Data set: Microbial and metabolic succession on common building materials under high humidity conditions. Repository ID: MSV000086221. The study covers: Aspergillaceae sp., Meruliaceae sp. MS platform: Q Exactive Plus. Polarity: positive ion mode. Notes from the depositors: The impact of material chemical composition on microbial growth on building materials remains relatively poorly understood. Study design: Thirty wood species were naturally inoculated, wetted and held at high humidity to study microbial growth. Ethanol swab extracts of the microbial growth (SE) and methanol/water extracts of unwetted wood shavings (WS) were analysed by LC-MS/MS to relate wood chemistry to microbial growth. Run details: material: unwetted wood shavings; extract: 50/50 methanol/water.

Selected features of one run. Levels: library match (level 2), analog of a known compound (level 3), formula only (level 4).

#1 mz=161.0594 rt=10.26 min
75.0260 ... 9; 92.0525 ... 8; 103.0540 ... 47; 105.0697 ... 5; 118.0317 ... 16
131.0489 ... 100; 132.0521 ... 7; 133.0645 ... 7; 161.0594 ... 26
Composition C10H9O2+; not identified further. Confidence 1.00.
Peaks: 161.0594 precursor; 133.0645 C9H9O+ (CO lost); 131.0489 C9H7O+ (CH2O lost); 105.0697 C8H9+ (C2O2 lost); 103.0540 C8H7+ (C2H2O2 lost)

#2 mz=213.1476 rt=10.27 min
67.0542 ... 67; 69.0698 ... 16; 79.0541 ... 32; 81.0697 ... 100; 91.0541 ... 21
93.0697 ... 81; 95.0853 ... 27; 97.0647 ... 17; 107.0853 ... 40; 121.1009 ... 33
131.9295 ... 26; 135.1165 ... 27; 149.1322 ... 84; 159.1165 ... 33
Composition C12H21O3+; not identified further. Confidence 1.00.
Peaks: 159.1165 C12H15+ (3 H2O lost); 149.1322 C11H17+ (CH2O2 + H2O lost); 135.1165 C10H15+ (C2H6O3 lost); 121.1009 C9H13+ (C3H8O3 lost); 107.0853 C8H11+; 97.0647 C6H9O+; 95.0853 C7H11+; 93.0697 C7H9+; 91.0541 C7H7+; 81.0697 C6H9+; 79.0541 C6H7+; 69.0698 C5H9+; 67.0542 C5H7+

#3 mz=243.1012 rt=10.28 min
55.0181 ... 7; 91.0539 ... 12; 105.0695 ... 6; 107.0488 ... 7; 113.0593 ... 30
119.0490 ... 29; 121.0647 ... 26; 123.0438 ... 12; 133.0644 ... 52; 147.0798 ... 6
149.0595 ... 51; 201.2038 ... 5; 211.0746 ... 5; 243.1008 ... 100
Composition C15H15O3+; not identified further. Confidence 1.00.
Peaks: 243.1008 precursor; 211.0746 C14H11O2+ (CH4O lost); 149.0595 C9H9O2+ (C6H6O lost); 147.0798 C10H11O+ (C5H4O2 lost); 133.0644 C9H9O+; 123.0438 C7H7O2+; 121.0647 C8H9O+; 119.0490 C8H7O+; 113.0593 C6H9O2+; 107.0488 C7H7O+; 105.0695 C8H9+; 91.0539 C7H7+; 55.0181 C3H3O+

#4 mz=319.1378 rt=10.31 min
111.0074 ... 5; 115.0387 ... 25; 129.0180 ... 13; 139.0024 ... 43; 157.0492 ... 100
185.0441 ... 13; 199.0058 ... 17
Level 3: C14H22O8 | [M+H]+ | Acetyltriethyl citrate or isomer | CCOC(=O)CC(CC(=O)OCC)(OC(C)=O)C(=O)OCC. Compound class: Carboxylic acids and derivatives.
Peaks: 185.0441 C8H9O5+; 157.0492 C7H9O4+; 129.0180 C5H5O4+; 115.0387 C5H7O3+

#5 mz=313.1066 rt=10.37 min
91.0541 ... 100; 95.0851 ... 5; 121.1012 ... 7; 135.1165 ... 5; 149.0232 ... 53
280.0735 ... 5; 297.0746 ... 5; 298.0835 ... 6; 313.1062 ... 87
Tentative composition C18H17O5+. Confidence 0.65.
Peaks: 313.1062 precursor; 297.0746 C17H13O5+ (CH4 lost); 149.0232 C8H5O3+; 95.0851 C7H11+; 91.0541 C7H7+

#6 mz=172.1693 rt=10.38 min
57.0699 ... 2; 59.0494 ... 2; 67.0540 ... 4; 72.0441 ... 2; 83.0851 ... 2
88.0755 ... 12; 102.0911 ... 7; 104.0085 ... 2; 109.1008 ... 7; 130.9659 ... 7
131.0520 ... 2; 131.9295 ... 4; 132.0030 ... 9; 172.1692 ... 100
C10H22NO+; most likely C10H21NO as [M+H]+. No structure assigned. Confidence 0.94.
Candidates for C10H21NO [M+H]+, with the chance of each: Decanamide, CCCCCCCCCC(N)=O 23%; not listed 77%
Peaks: 172.1692 precursor; 109.1008 C8H13+ (C2H9NO lost); 102.0911 C5H12NO+ (C5H10 lost); 88.0755 C4H10NO+ (C6H12 lost); 83.0851 C6H11+ (C4H11NO lost); 72.0441 C3H6NO+; 67.0540 C5H7+; 59.0494 C3H7O+; 57.0699 C4H9+

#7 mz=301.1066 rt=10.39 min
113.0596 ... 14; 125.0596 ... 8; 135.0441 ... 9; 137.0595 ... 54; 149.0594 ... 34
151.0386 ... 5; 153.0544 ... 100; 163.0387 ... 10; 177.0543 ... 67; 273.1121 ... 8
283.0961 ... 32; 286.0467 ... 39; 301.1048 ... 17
C17H17O5+; most likely C17H16O5 as [M+H]+. No structure assigned. Confidence 0.96.
Candidates for C17H16O5 [M+H]+, with the chance of each: Variabilin, COc1ccc2c(c1)OCC1(O)c3ccc(OC)cc3OC21 19%; not listed 81%
Peaks: 301.1048 precursor; 283.0961 C17H15O4+ (H2O lost); 273.1121 C16H17O4+ (CO lost); 177.0543 C10H9O3+; 163.0387 C9H7O3+; 153.0544 C8H9O3+; 151.0386 C8H7O3+; 149.0594 C9H9O2+; 137.0595 C8H9O2+; 135.0441 C8H7O2+; 125.0596 C7H9O2+; 113.0596 C6H9O2+

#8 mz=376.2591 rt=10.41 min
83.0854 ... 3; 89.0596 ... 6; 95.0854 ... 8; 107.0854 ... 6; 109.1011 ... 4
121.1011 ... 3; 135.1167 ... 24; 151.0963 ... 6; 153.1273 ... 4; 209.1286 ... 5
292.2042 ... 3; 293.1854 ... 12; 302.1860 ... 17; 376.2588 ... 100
C21H34N3O3+; most likely C21H33N3O3 as [M+H]+. No structure assigned. Confidence 0.96.
Candidates for C21H33N3O3 [M+H]+, with the chance of each: CC(C)(C)C(=O)Nc1cc(NC(=O)C(C)(C)C)cc(NC(=O)C(C)(C)C)c1 39%; N-[3,5-bis(2-methylbutanoylamino)phenyl]-2-methylbutanamide, CCC(C)C(=O)Nc1cc(NC(=O)C(C)CC)cc(NC(=O)C(C)CC)c1 5%; not listed 56%
Peaks: 376.2588 precursor; 302.1860 C17H24N3O2+ (C4H10O lost); 293.1854 C16H25N2O3+ (C5H9N lost); 209.1286 C11H17N2O2+; 153.1273 C10H17O+; 135.1167 C10H15+; 121.1011 C9H13+; 109.1011 C8H13+; 107.0854 C8H11+; 95.0854 C7H11+; 83.0854 C6H11+

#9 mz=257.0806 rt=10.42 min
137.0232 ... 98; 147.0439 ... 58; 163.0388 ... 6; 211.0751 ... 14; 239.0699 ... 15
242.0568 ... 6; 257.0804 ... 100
C15H12O4, seen as [M+H]+. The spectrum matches isoliquiritigenin, O=C(C=Cc1ccc(O)cc1)c1ccc(O)cc1O (MSI level 2). Could also be Liquiritigenin (O=C1CC(c2ccc(O)cc2)Oc2cc(O)ccc21). Compound class: Phenylpropanoids and polyketides / Linear 1,3-diarylpropanoids.
Peaks: 257.0804 precursor; 239.0699 C15H11O3+ (H2O lost); 211.0751 C14H11O2+ (CH2O2 lost); 163.0388 C9H7O3+ (C6H6O lost); 147.0439 C9H7O2+; 137.0232 C7H5O3+

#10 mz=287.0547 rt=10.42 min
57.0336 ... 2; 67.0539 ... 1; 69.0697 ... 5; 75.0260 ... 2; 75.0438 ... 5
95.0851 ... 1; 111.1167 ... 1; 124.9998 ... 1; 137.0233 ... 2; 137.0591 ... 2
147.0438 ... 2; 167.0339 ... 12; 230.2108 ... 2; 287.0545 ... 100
The ion is best explained as C15H11O6+.
Peaks: 287.0545 precursor; 167.0339 C8H7O4+; 147.0438 C9H7O2+; 137.0233 C7H5O3+; 57.0336 C3H5O+

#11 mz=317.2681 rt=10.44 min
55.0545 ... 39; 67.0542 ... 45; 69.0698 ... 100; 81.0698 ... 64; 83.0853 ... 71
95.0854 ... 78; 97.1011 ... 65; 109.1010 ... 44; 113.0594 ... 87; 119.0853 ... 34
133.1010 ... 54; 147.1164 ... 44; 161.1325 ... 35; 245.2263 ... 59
C18H37O4+; most likely C18H36O4 as [M+H]+. No structure assigned. Class: Fatty Acyls. Confidence 0.98.
Peaks: 245.2263 C18H29+ (H8O4 lost); 161.1325 C12H17+; 147.1164 C11H15+; 133.1010 C10H13+; 119.0853 C9H11+; 113.0594 C6H9O2+; 109.1010 C8H13+; 97.1011 C7H13+; 95.0854 C7H11+; 83.0853 C6H11+; 81.0698 C6H9+; 69.0698 C5H9+; 67.0542 C5H7+; 55.0545 C4H7+

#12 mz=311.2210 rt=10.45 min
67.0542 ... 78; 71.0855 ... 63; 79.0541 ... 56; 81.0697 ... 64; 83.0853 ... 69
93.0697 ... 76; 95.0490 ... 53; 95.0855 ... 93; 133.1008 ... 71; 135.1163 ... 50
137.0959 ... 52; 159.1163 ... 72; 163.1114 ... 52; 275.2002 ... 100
Composition C18H31O4+; not identified further. Class: Fatty Acyls. Confidence 1.00.
Peaks: 275.2002 C18H27O2+ (2 H2O lost); 163.1114 C11H15O+; 159.1163 C12H15+; 137.0959 C9H13O+; 135.1163 C10H15+; 133.1008 C10H13+; 95.0855 C7H11+; 95.0490 C6H7O+; 93.0697 C7H9+; 83.0853 C6H11+; 81.0697 C6H9+; 79.0541 C6H7+; 71.0855 C5H11+; 67.0542 C5H7+

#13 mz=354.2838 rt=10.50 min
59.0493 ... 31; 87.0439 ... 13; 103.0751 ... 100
C17H40NO6+; most likely C17H36O6 as [M+NH4]+. No structure assigned. Class: Organooxygen compounds. Confidence 0.93.
Candidates for C17H36O6 [M+NH4]+, with the chance of each: CCCCOCCOCCOCOCCOCCOCCCC 42%; not listed 58%
Peaks: 103.0751 C5H11O2+; 87.0439 C4H7O2+; 59.0493 C3H7O+

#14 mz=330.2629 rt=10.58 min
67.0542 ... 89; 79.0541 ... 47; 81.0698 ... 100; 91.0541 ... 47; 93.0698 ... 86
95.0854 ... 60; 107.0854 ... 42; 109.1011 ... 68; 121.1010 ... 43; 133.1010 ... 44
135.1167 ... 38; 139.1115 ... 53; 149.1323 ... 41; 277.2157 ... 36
C18H36NO4+; most likely C18H32O4 as [M+NH4]+. No structure assigned. Confidence 0.96.
Peaks: 277.2157 C18H29O2+ (2 H2O + NH3 lost); 149.1323 C11H17+; 139.1115 C9H15O+; 135.1167 C10H15+; 133.1010 C10H13+; 121.1010 C9H13+; 109.1011 C8H13+; 107.0854 C8H11+; 95.0854 C7H11+; 93.0698 C7H9+; 91.0541 C7H7+; 81.0698 C6H9+; 79.0541 C6H7+; 67.0542 C5H7+

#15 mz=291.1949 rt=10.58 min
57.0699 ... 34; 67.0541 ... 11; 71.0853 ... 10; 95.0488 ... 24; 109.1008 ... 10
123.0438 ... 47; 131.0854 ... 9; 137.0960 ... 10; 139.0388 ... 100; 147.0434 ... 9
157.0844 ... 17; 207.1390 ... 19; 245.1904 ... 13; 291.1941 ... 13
Composition C18H27O3+; not identified further. Confidence 0.99.
Peaks: 291.1941 precursor; 245.1904 C17H25O+ (CH2O2 lost); 147.0434 C9H7O2+; 139.0388 C7H7O3+; 137.0960 C9H13O+; 131.0854 C10H11+; 123.0438 C7H7O2+; 109.1008 C8H13+; 95.0488 C6H7O+; 71.0853 C5H11+; 67.0541 C5H7+; 57.0699 C4H9+

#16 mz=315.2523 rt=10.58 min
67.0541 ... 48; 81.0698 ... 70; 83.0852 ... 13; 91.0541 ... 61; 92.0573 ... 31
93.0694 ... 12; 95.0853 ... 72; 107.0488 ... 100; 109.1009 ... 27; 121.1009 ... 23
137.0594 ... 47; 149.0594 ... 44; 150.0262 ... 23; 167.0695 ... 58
C18H35O4+; most likely C18H34O4 as [M+H]+. No structure assigned. Class: Fatty Acyls. Confidence 0.98.
Peaks: 137.0594 C8H9O2+; 121.1009 C9H13+; 109.1009 C8H13+; 107.0488 C7H7O+; 95.0853 C7H11+; 93.0694 C7H9+; 91.0541 C7H7+; 83.0852 C6H11+; 81.0698 C6H9+; 67.0541 C5H7+

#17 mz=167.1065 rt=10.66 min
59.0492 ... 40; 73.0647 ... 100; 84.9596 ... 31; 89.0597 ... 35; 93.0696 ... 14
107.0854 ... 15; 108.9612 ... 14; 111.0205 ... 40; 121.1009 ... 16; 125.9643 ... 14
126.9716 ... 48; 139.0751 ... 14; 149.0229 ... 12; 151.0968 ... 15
Composition C10H15O2+; not identified further. Confidence 0.93.
Peaks: 139.0751 C8H11O2+ (C2H4 lost); 121.1009 C9H13+ (CH2O2 lost); 107.0854 C8H11+ (C2H4O2 lost); 93.0696 C7H9+ (C3H6O2 lost); 73.0647 C4H9O+ (C6H6O lost); 59.0492 C3H7O+

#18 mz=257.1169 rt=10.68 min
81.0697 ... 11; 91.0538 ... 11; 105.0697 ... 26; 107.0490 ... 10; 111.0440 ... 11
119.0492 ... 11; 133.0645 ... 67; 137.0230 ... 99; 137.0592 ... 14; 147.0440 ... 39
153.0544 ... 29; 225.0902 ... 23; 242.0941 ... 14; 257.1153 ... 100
Composition C16H17O3+; not identified further. Confidence 1.00.
Peaks: 257.1153 precursor; 242.0941 C15H14O3+•; 225.0902 C15H13O2+ (CH4O lost); 153.0544 C8H9O3+; 147.0440 C9H7O2+; 137.0592 C8H9O2+; 137.0230 C7H5O3+; 133.0645 C9H9O+; 119.0492 C8H7O+; 111.0440 C6H7O2+; 107.0490 C7H7O+; 105.0697 C8H9+; 91.0538 C7H7+; 81.0697 C6H9+

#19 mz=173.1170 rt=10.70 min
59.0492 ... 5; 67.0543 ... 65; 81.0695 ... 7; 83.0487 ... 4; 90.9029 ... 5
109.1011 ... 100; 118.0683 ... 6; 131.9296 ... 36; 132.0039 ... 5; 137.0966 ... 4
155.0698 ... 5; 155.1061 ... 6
C9H17O3+; most likely C9H16O3 as [M+H]+. No structure assigned. Confidence 0.93.
Candidates for C9H16O3 [M+H]+, with the chance of each: FA 9:1+1O, O=CCCCCCCCC(=O)O 5%; 8-oxo-nonanoic acid, CC(=O)CCCCCCC(=O)O 5%; not listed 90%
Peaks: 155.1061 C9H15O2+ (H2O lost); 137.0966 C9H13O+ (2 H2O lost); 109.1011 C8H13+ (CH2O2 + H2O lost); 83.0487 C5H7O+ (C4H10O2 lost); 81.0695 C6H9+ (C3H8O3 lost); 67.0543 C5H7+; 59.0492 C3H7O+

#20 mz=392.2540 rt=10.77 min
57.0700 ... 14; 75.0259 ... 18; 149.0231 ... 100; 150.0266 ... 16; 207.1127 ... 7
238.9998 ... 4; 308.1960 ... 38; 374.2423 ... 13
C21H34N3O4+; most likely C21H33N3O4 as [M+H]+. No structure assigned. Confidence 0.83.
Candidates for C21H33N3O4 [M+H]+, with the chance of each: CC(C)(C)C(=O)Nc1cc(NC(=O)C(C)(C)C)c(O)c(NC(=O)C(C)(C)C)c1 (in silico) 19%; not listed 81%
Peaks: 374.2423 C21H32N3O3+ (H2O lost); 308.1960 C16H26N3O3+ (C5H8O lost); 207.1127 C11H15N2O2+; 149.0231 C8H5O3+; 57.0700 C4H9+

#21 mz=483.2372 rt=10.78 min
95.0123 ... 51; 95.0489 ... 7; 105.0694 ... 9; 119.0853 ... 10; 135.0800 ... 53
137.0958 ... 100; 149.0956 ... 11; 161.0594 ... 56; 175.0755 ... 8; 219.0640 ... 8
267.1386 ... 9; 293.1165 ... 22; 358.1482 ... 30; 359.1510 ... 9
Gedunin, CC(=O)OC1CC2C(C)(C)C(=O)C=CC2(C)C2CCC3(C)C(c4ccoc4)OC(=O)C4OC43C12C or a close isomer (C28H34O7, [M+H]+). Confidence 0.91.
Candidates for C28H34O7 [M+H]+, with the chance of each: Gedunin, CC(=O)OC1CC2C(C)(C)C(=O)C=CC2(C)C2CCC3(C)C(c4ccoc4)OC(=O)C4OC43C12C 15%; CC(=O)OC1CC2C(C)(C)C=CC(=O)C2(C)C2CCC3(C)C(c4ccoc4)OC(=O)C4OC43C12C 5%; not listed 80%
Peaks: 293.1165 C19H17O3+; 267.1386 C18H19O2+; 219.0640 C12H11O4+; 175.0755 C11H11O2+; 161.0594 C10H9O2+; 149.0956 C10H13O+; 137.0958 C9H13O+; 135.0800 C9H11O+; 119.0853 C9H11+; 105.0694 C8H9+; 95.0489 C6H7O+; 95.0123 C5H3O2+

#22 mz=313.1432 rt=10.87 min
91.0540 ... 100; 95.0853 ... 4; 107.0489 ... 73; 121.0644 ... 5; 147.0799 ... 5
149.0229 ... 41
Composition C19H21O4+; not identified further. Confidence 1.00.
Peaks: 149.0229 C8H5O3+; 147.0799 C10H11O+; 121.0644 C8H9O+; 107.0489 C7H7O+; 95.0853 C7H11+; 91.0540 C7H7+

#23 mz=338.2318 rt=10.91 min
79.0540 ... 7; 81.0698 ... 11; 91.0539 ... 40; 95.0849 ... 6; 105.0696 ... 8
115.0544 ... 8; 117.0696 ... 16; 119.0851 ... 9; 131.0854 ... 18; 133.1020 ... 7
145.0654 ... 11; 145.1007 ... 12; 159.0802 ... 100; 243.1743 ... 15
Composition C19H32NO4+; not identified further. Class: Fatty Acyls. Confidence 1.00.
Peaks: 243.1743 C17H23O+ (C2H9NO3 lost); 159.0802 C11H11O+; 145.1007 C11H13+; 145.0654 C10H9O+; 131.0854 C10H11+; 119.0851 C9H11+; 117.0696 C9H9+; 115.0544 C9H7+; 105.0696 C8H9+; 95.0849 C7H11+; 91.0539 C7H7+; 81.0698 C6H9+; 79.0540 C6H7+

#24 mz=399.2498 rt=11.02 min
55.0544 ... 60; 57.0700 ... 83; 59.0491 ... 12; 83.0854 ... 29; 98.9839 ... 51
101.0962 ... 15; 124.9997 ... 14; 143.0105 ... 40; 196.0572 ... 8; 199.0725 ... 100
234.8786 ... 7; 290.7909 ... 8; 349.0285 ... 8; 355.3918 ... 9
Neutral formula C18H39O7P ([M+H]+); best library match Tri(butoxyethyl)phosphate, SMILES O(CCOCCCC)P(=O)(OCCOCCCC)OCCOCCCC. Class: Organic acids and derivatives / Organic phosphoric acids and derivatives.
Peaks: 199.0725 C6H16O5P+; 143.0105 C2H8O5P+; 124.9997 C2H6O4P+; 101.0962 C6H13O+; 98.9839 H4O4P+; 83.0854 C6H11+; 59.0491 C3H7O+; 57.0700 C4H9+; 55.0544 C4H7+

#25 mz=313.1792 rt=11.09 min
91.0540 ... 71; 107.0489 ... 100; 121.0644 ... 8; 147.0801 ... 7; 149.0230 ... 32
Tentative composition C20H25O3+. Confidence 0.85.
Peaks: 149.0230 C8H5O3+; 147.0801 C10H11O+; 121.0644 C8H9O+; 107.0489 C7H7O+; 91.0540 C7H7+

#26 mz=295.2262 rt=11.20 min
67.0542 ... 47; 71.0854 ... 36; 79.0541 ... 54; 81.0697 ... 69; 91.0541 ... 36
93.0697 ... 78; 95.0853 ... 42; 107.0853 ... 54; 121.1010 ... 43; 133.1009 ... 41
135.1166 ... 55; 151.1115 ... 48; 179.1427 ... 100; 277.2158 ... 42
C18H31O3+; most likely C18H30O3 as [M+H]+. No structure assigned. Confidence 0.92.
Peaks: 277.2158 C18H29O2+ (H2O lost); 179.1427 C12H19O+; 151.1115 C10H15O+; 135.1166 C10H15+; 133.1009 C10H13+; 121.1010 C9H13+; 107.0853 C8H11+; 95.0853 C7H11+; 93.0697 C7H9+; 91.0541 C7H7+; 81.0697 C6H9+; 79.0541 C6H7+; 71.0854 C5H11+; 67.0542 C5H7+

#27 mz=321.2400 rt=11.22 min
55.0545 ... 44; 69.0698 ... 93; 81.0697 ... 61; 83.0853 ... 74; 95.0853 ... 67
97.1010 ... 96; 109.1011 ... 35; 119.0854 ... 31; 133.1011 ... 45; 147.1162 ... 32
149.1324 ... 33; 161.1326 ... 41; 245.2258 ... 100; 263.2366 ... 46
Composition C18H34NaO3+; not identified further. This ion alone may not settle the call. Confidence 0.95.
Peaks: 263.2366 C18H31O+ (H3NaO2 lost); 245.2258 C18H29+ (H5NaO3 lost); 161.1326 C12H17+; 149.1324 C11H17+; 147.1162 C11H15+; 133.1011 C10H13+; 119.0854 C9H11+; 109.1011 C8H13+; 97.1010 C7H13+; 95.0853 C7H11+; 83.0853 C6H11+; 81.0697 C6H9+; 69.0698 C5H9+; 55.0545 C4H7+

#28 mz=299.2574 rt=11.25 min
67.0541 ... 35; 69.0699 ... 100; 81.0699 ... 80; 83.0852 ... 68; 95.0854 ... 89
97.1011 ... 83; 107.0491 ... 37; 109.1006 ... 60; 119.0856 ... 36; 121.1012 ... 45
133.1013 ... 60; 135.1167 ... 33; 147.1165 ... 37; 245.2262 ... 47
Composition C18H35O3+; not identified further. Confidence 1.00.
Peaks: 245.2262 C18H29+ (3 H2O lost); 147.1165 C11H15+; 135.1167 C10H15+; 133.1013 C10H13+; 121.1012 C9H13+; 119.0856 C9H11+; 109.1006 C8H13+; 107.0491 C7H7O+; 97.1011 C7H13+; 95.0854 C7H11+; 83.0852 C6H11+; 81.0699 C6H9+; 69.0699 C5H9+; 67.0541 C5H7+

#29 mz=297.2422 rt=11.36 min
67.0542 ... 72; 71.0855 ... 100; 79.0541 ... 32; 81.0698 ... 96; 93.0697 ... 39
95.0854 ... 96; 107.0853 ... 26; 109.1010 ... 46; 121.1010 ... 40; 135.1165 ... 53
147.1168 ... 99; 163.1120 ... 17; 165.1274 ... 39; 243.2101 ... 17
Composition C18H33O3+; not identified further. Confidence 1.00.
Peaks: 243.2101 C18H27+ (3 H2O lost); 165.1274 C11H17O+; 163.1120 C11H15O+; 147.1168 C11H15+; 135.1165 C10H15+; 121.1010 C9H13+; 109.1010 C8H13+; 107.0853 C8H11+; 95.0854 C7H11+; 93.0697 C7H9+; 81.0698 C6H9+; 79.0541 C6H7+; 71.0855 C5H11+; 67.0542 C5H7+

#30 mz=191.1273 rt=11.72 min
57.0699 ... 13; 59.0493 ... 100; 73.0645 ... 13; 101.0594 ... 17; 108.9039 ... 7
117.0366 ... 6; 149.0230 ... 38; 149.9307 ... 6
C9H19O4+; most likely C9H18O4 as [M+H]+. No structure assigned. Confidence 0.92.
Peaks: 101.0594 C5H9O2+ (C4H10O2 lost); 73.0645 C4H9O+; 59.0493 C3H7O+; 57.0699 C4H9+
